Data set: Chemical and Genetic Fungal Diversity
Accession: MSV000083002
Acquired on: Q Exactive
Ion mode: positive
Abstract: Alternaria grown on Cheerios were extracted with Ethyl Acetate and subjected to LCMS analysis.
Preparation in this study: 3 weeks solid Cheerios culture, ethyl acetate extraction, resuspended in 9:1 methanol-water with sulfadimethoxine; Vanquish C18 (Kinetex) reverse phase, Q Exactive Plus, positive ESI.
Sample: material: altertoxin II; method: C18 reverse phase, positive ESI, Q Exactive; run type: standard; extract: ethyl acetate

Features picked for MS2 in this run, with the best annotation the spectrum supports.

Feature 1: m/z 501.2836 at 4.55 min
95.0489   9 | 95.0854   10 | 109.0649   31 "C7H9O+" | 121.0651   13 | 123.0804   29 "C8H11O+" | 161.0968   10 | 173.0962   26 "C12H13O+" | 175.1119   21 "C12H15O+" | 217.1225   21 "C14H17O2+" | 233.1533   43 "C15H21O2+" | 243.1386   23 "C16H19O2+" | 303.1962   11 | 309.1861   36 "C21H25O2+" | 327.1954   330 "C21H27O3+" | 328.1992   38 | 345.2052   45 "C21H29O4+" | 355.1898   103 "C22H27O4+" | 373.2002   85 "C22H29O5+" | 405.2424   96 "C27H33O3+" | 423.2529   289 "C27H35O4+" | 424.2563   42 | 427.0351   53 | 440.2527   21 | 441.2632   150 "C27H37O5+" | 442.2672   23 | 465.2628   21 "C29H37O5+" | 483.2714   122 | 501.2822   1000 "C29H41O7+ (precursor)"
What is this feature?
Composition C29H41O7+; not identified further.

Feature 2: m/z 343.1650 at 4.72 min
84.0808   8 "C5H10N+" | 97.0648   14 "C6H9O+" | 132.0808   6 "C9H10N+" | 158.0600   9 "C10H8NO+" | 163.0751   8 "C10H11O2+" | 168.1019   63 "C9H14NO2+" | 176.0706   49 "C10H10NO2+" | 184.0757   22 "C12H10NO+" | 212.0706   18 "C13H10NO2+" | 222.0052   14 | 230.0810   19 "C13H12NO3+" | 240.0886   8 | 241.0972   11 "C14H13N2O2+" | 242.0811   7 "C14H12NO3+" | 245.1283   13 "C14H17N2O2+" | 259.1073   7 "C14H15N2O3+" | 269.0923   9 "C15H13N2O3+" | 278.0504   18 | 279.0516   17 | 286.0945   21 "C15H14N2O4+•" | 287.1018   7 "C15H15N2O4+" | 297.1595   56 "C18H21N2O2+" | 315.1697   10 "C18H23N2O3+" | 319.0770   7 | 320.0786   8 | 325.1544   126 "C19H21N2O3+" | 326.1591   14 | 343.1648   1000 "C19H23N2O4+ (precursor)"
What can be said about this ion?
C19H23N2O4+; most likely C19H22N2O4 as [M+H]+. No structure assigned.

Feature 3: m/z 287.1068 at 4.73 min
69.0336   25 | 107.0855   14 | 113.0597   542 | 114.0632   15 | 165.0547   17 | 212.9721   17 | 226.9508   13 | 230.9820   14 | 241.1011   18 | 252.0936   27 | 255.0808   13 | 268.0885   38 | 269.0962   1000 "C20H13O+" | 270.0996   113 | 287.1066   623 "C20H15O2+ (precursor)"
Identity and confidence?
C20H15O2+; most likely C20H14O2 as [M+H]+. No structure assigned.
Structure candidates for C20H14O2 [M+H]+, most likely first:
  Benzo(a)pyrene-7,8-dihydrodiol, OC1C=Cc2c(cc3ccc4cccc5ccc2c3c45)C1O 0.09
  Benzo[a]pyrene-cis-11,12-dihydrodiol, OC1c2cccc3ccc4cc5ccccc5c(c4c23)C1O 0.05
  OC1C=Cc2cc3ccc4cccc5ccc(c2C1O)c3c45 0.05
  Benzo[a]pyrene-4,5-dihydrodiol, OC1c2cccc3ccc4c5ccccc5cc(c4c23)C1O 0.03
  something else 0.78
